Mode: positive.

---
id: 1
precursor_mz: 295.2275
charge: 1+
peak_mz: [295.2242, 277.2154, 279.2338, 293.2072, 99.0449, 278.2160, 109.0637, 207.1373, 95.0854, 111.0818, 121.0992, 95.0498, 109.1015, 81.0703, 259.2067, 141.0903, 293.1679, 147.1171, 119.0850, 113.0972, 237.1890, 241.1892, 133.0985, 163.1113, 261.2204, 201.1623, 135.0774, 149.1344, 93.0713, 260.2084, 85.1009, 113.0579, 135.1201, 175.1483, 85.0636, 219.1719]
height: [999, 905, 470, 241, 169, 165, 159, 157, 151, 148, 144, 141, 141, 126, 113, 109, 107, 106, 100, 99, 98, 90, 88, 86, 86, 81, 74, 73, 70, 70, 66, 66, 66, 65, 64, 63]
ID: Composition C18H31O3+; not identified further. (p = 1.00). Elutes at 277 s.
Peak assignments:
  81.0703: C6H9+
  85.0636: C5H9O+
  85.1009: C6H13+
  95.0498: C6H7O+
  95.0854: C7H11+
  109.0637: C7H9O+
  109.1015: C8H13+
  119.0850: C9H11+
  141.0903: C8H13O2+
  147.1171: C11H15+
  163.1113: C11H15O+
  175.1483: C13H19+
  201.1623: C15H21+ (C3H10O3 lost)
  207.1373: C13H19O2+ (C5H12O lost)
  259.2067: C18H27O+ (2 H2O lost)
  277.2154: C18H29O2+ (H2O lost)
  295.2242: C18H31O3+ (precursor)

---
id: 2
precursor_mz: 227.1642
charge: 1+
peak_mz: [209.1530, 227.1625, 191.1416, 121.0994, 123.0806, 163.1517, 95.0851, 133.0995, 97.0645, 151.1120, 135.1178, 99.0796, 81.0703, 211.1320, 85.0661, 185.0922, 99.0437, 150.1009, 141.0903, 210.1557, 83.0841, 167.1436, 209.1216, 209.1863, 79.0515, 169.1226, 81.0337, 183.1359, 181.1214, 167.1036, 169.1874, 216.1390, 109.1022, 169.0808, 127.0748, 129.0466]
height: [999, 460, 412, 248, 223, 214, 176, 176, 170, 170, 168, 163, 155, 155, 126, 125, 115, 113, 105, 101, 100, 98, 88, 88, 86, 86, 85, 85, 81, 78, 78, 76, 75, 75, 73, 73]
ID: Composition C13H23O3+; not identified further. (p = 0.99). Elutes at 230 s.
Peak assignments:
  81.0337: C5H5O+
  81.0703: C6H9+
  95.0851: C7H11+
  97.0645: C6H9O+
  99.0437: C5H7O2+
  99.0796: C6H11O+
  123.0806: C8H11O+
  127.0748: C7H11O2+
  141.0903: C8H13O2+ (C5H10O lost)
  151.1120: C10H15O+ (C3H8O2 lost)
  167.1436: C11H19O+ (C2H4O2 lost)
  169.1226: C10H17O2+ (C3H6O lost)
  181.1214: C11H17O2+ (C2H6O lost)
  191.1416: C13H19O+ (2 H2O lost)
  209.1530: C13H21O2+ (H2O lost)
  211.1320: C12H19O3+ (CH4 lost)
  227.1625: C13H23O3+ (precursor)

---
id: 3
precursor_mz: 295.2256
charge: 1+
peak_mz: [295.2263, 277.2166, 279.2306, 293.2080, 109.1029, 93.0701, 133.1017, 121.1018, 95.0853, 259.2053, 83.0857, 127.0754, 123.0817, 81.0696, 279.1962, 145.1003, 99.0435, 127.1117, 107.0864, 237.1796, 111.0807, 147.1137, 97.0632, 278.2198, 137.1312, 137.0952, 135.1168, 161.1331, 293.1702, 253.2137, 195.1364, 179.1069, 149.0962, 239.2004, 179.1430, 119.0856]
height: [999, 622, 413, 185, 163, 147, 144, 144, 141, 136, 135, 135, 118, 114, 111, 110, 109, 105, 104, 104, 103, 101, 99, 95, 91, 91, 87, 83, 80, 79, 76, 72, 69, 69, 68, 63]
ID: Composition C18H31O3+; not identified further. (p = 1.00). Elutes at 278 s.
Peak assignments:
  81.0696: C6H9+
  83.0857: C6H11+
  93.0701: C7H9+
  95.0853: C7H11+
  99.0435: C5H7O2+
  111.0807: C7H11O+
  119.0856: C9H11+
  121.1018: C9H13+
  127.0754: C7H11O2+
  127.1117: C8H15O+
  133.1017: C10H13+
  135.1168: C10H15+
  137.0952: C9H13O+
  137.1312: C10H17+
  145.1003: C11H13+
  149.0962: C10H13O+
  161.1331: C12H17+
  179.1069: C11H15O2+
  179.1430: C12H19O+
  195.1364: C12H19O2+
  239.2004: C15H27O2+ (C3H4O lost)
  259.2053: C18H27O+ (2 H2O lost)
  277.2166: C18H29O2+ (H2O lost)
  279.1962: C17H27O3+ (CH4 lost)
  295.2263: C18H31O3+ (precursor)

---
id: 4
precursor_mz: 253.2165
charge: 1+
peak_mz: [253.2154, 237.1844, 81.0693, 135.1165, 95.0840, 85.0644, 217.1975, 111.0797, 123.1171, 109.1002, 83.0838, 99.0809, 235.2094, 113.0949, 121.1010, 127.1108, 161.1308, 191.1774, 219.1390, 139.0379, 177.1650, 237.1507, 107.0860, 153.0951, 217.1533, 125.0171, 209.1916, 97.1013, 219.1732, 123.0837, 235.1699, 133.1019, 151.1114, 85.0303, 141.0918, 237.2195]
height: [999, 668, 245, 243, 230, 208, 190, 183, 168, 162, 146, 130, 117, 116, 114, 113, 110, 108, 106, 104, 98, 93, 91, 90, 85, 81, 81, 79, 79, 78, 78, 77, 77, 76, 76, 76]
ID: Composition C16H29O2+; not identified further. (p = 0.99). Elutes at 267 s.
Peak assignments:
  81.0693: C6H9+
  85.0644: C5H9O+
  97.1013: C7H13+
  99.0809: C6H11O+
  107.0860: C8H11+
  109.1002: C8H13+
  111.0797: C7H11O+
  113.0949: C7H13O+
  121.1010: C9H13+
  123.1171: C9H15+
  127.1108: C8H15O+
  133.1019: C10H13+
  135.1165: C10H15+
  151.1114: C10H15O+
  219.1732: C15H23O+ (CH6O lost)
  237.1844: C15H25O2+ (CH4 lost)
  253.2154: C16H29O2+ (precursor)

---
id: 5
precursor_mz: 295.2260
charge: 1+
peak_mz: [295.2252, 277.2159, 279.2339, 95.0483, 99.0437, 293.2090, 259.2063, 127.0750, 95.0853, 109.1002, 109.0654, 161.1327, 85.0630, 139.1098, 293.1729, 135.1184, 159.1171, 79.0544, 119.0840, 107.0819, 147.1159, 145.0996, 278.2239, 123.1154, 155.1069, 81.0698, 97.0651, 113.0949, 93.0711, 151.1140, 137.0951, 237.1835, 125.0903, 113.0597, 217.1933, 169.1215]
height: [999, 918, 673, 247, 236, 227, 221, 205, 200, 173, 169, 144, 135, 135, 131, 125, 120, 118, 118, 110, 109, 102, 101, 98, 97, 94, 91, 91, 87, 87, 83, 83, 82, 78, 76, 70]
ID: Composition C18H31O3+; not identified further. (p = 0.99). Elutes at 279 s.
Peak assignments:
  79.0544: C6H7+
  81.0698: C6H9+
  95.0483: C6H7O+
  95.0853: C7H11+
  97.0651: C6H9O+
  99.0437: C5H7O2+
  109.0654: C7H9O+
  109.1002: C8H13+
  113.0597: C6H9O2+
  113.0949: C7H13O+
  127.0750: C7H11O2+
  137.0951: C9H13O+
  147.1159: C11H15+
  155.1069: C9H15O2+
  159.1171: C12H15+
  161.1327: C12H17+
  169.1215: C10H17O2+
  217.1933: C16H25+ (C2H6O3 lost)
  237.1835: C15H25O2+ (C3H6O lost)
  259.2063: C18H27O+ (2 H2O lost)
  277.2159: C18H29O2+ (H2O lost)
  278.2239: C18H30O2+•
  295.2252: C18H31O3+ (precursor)

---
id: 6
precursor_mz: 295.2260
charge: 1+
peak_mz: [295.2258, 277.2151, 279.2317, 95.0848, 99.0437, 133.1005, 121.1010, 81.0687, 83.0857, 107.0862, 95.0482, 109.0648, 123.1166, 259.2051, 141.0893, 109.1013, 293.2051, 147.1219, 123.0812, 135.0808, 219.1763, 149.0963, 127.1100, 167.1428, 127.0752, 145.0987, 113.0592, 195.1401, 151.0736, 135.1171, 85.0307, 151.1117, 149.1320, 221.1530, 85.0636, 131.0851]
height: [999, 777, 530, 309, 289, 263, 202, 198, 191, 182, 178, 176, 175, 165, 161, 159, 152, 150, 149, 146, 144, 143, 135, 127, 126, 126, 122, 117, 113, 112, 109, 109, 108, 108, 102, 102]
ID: Composition C18H31O3+; not identified further. (p = 1.00). Elutes at 283 s.
Peak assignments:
  81.0687: C6H9+
  83.0857: C6H11+
  85.0636: C5H9O+
  95.0482: C6H7O+
  95.0848: C7H11+
  99.0437: C5H7O2+
  107.0862: C8H11+
  109.0648: C7H9O+
  109.1013: C8H13+
  113.0592: C6H9O2+
  121.1010: C9H13+
  123.0812: C8H11O+
  123.1166: C9H15+
  127.0752: C7H11O2+
  131.0851: C10H11+
  133.1005: C10H13+
  135.0808: C9H11O+
  135.1171: C10H15+
  149.0963: C10H13O+
  149.1320: C11H17+
  151.1117: C10H15O+
  167.1428: C11H19O+
  221.1530: C14H21O2+ (C4H10O lost)
  259.2051: C18H27O+ (2 H2O lost)
  277.2151: C18H29O2+ (H2O lost)
  295.2258: C18H31O3+ (precursor)

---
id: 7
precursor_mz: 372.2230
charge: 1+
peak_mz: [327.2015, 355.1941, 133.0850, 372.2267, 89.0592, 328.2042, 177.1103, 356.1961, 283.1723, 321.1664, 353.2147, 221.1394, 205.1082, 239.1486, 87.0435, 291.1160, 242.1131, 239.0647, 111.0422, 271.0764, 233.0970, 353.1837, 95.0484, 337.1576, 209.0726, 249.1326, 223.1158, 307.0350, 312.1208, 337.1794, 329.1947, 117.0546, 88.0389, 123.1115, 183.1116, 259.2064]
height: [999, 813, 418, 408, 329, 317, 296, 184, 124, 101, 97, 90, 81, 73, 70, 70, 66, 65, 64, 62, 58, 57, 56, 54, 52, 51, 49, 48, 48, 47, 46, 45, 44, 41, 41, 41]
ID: C15H34NO9+; most likely C15H30O9 as [M+NH4]+. No structure assigned. (p = 0.93). Elutes at 186 s.
Peak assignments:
  87.0435: C4H7O2+
  89.0592: C4H9O2+
  95.0484: C6H7O+
  117.0546: C5H9O3+
  133.0850: C6H13O3+
  223.1158: C9H19O6+
  239.1486: C10H23O6+
  327.2015: C14H31O8+ (CH3NO lost)
  355.1941: C15H31O9+ (NH3 lost)
Possible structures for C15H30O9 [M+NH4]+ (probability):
  O=C(O)CCOCCOCCOCCOCCOCCOCCO 0.22
  O=COCCOCCOCCOCCOCCOCCOCCO (in silico) 0.14
  not listed 0.64

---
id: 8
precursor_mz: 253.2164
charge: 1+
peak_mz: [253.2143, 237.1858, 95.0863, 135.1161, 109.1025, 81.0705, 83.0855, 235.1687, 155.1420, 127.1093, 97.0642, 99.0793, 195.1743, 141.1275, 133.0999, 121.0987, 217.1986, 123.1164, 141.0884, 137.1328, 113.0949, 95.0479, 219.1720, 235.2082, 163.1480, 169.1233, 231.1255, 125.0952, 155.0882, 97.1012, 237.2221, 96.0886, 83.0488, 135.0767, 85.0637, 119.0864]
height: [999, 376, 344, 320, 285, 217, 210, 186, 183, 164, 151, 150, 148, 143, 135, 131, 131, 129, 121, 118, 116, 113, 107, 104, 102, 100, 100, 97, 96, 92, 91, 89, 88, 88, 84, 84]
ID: Composition C16H29O2+; not identified further. (p = 0.99). Elutes at 268 s.
Peak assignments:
  81.0705: C6H9+
  83.0488: C5H7O+
  83.0855: C6H11+
  85.0637: C5H9O+
  95.0863: C7H11+
  97.0642: C6H9O+
  97.1012: C7H13+
  99.0793: C6H11O+
  113.0949: C7H13O+
  123.1164: C9H15+
  125.0952: C8H13O+
  133.0999: C10H13+
  135.1161: C10H15+
  137.1328: C10H17+
  141.1275: C9H17O+
  155.1420: C10H19O+ (C6H10O lost)
  163.1480: C12H19+ (C4H10O2 lost)
  195.1743: C13H23O+ (C3H6O lost)
  237.1858: C15H25O2+ (CH4 lost)
  253.2143: C16H29O2+ (precursor)

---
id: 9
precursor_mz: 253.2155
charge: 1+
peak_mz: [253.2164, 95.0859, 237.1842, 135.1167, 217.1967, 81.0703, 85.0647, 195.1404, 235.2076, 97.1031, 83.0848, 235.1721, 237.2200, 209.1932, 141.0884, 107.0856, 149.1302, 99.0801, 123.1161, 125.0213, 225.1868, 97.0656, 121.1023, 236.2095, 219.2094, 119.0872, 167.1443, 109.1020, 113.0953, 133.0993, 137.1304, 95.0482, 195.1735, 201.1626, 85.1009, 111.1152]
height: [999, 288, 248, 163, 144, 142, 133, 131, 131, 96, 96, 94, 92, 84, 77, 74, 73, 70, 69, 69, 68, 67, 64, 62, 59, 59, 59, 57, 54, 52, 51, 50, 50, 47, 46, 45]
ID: Composition C16H29O2+; not identified further. (p = 0.98). Elutes at 288 s.
Peak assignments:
  81.0703: C6H9+
  83.0848: C6H11+
  85.0647: C5H9O+
  85.1009: C6H13+
  95.0482: C6H7O+
  95.0859: C7H11+
  97.0656: C6H9O+
  99.0801: C6H11O+
  107.0856: C8H11+
  109.1020: C8H13+
  113.0953: C7H13O+
  123.1161: C9H15+
  135.1167: C10H15+
  195.1735: C13H23O+ (C3H6O lost)
  201.1626: C15H21+ (CH8O2 lost)
  237.1842: C15H25O2+ (CH4 lost)
  253.2164: C16H29O2+ (precursor)

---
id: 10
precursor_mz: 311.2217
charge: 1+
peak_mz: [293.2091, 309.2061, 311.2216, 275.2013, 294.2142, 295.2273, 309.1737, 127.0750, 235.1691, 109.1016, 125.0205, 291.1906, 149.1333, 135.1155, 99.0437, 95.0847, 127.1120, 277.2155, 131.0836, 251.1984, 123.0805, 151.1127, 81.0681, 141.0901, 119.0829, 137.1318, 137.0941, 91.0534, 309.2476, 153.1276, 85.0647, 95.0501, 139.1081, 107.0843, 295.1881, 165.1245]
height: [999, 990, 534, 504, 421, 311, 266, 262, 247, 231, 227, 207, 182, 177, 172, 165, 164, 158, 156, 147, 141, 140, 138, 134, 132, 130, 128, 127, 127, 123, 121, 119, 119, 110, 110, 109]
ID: Composition C18H31O4+; not identified further. (p = 0.95). Elutes at 272 s.
Peak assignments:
  85.0647: C5H9O+
  91.0534: C7H7+
  95.0847: C7H11+
  99.0437: C5H7O2+
  107.0843: C8H11+
  109.1016: C8H13+
  123.0805: C8H11O+
  127.0750: C7H11O2+
  127.1120: C8H15O+
  135.1155: C10H15+
  137.1318: C10H17+
  141.0901: C8H13O2+
  153.1276: C10H17O+
  235.1691: C15H23O2+ (C3H8O2 lost)
  251.1984: C16H27O2+ (C2H4O2 lost)
  275.2013: C18H27O2+ (2 H2O lost)
  293.2091: C18H29O3+ (H2O lost)
  295.1881: C17H27O4+ (CH4 lost)
  311.2216: C18H31O4+ (precursor)

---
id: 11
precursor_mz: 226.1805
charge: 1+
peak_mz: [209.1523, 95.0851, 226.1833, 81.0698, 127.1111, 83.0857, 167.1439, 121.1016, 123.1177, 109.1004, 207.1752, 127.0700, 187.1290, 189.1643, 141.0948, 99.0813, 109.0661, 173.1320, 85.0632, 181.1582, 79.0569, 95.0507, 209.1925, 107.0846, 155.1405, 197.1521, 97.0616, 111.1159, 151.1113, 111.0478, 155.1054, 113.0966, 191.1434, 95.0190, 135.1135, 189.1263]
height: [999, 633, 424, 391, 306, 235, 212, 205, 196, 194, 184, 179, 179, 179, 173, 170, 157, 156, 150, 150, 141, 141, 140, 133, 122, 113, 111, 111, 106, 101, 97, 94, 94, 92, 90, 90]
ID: Composition C13H24NO2+; not identified further. (p = 0.93). Elutes at 265 s.
Peak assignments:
  81.0698: C6H9+
  83.0857: C6H11+
  95.0851: C7H11+
  99.0813: C6H11O+
  107.0846: C8H11+
  109.1004: C8H13+
  111.1159: C8H15+
  113.0966: C7H13O+
  121.1016: C9H13+
  127.1111: C8H15O+ (C5H9NO lost)
  151.1113: C10H15O+ (C3H9NO lost)
  155.1054: C9H15O2+ (C4H9N lost)
  173.1320: C13H17+ (2 H2O + NH3 lost)
  181.1582: C12H21O+ (CH3NO lost)
  191.1434: C13H19O+ (H2O + NH3 lost)
  197.1521: C12H21O2+ (CH3N lost)
  209.1523: C13H21O2+ (NH3 lost)

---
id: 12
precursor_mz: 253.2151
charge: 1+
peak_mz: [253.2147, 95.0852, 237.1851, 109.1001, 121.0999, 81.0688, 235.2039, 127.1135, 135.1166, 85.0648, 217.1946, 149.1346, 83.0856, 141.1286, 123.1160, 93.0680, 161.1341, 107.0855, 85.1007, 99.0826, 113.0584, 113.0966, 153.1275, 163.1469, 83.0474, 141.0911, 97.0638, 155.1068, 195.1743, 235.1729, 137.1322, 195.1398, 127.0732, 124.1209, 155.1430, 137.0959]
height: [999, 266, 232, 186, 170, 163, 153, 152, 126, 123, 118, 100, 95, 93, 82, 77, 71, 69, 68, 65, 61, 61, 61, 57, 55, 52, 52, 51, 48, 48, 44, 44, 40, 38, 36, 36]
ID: Composition C16H29O2+; not identified further. Class: Fatty Acyls. (p = 1.00). Elutes at 291 s.
Peak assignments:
  81.0688: C6H9+
  83.0856: C6H11+
  85.0648: C5H9O+
  85.1007: C6H13+
  95.0852: C7H11+
  97.0638: C6H9O+
  107.0855: C8H11+
  109.1001: C8H13+
  113.0966: C7H13O+
  123.1160: C9H15+
  135.1166: C10H15+
  137.0959: C9H13O+
  137.1322: C10H17+
  141.0911: C8H13O2+
  153.1275: C10H17O+
  155.1068: C9H15O2+ (C7H14 lost)
  155.1430: C10H19O+ (C6H10O lost)
  163.1469: C12H19+ (C4H10O2 lost)
  195.1743: C13H23O+ (C3H6O lost)
  217.1946: C16H25+ (2 H2O lost)
  235.2039: C16H27O+ (H2O lost)
  237.1851: C15H25O2+ (CH4 lost)
  253.2147: C16H29O2+ (precursor)

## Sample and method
Instrument: maXis
Study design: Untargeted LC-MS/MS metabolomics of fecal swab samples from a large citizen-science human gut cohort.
Run type: blank
Project: AmericanGut3K dataset
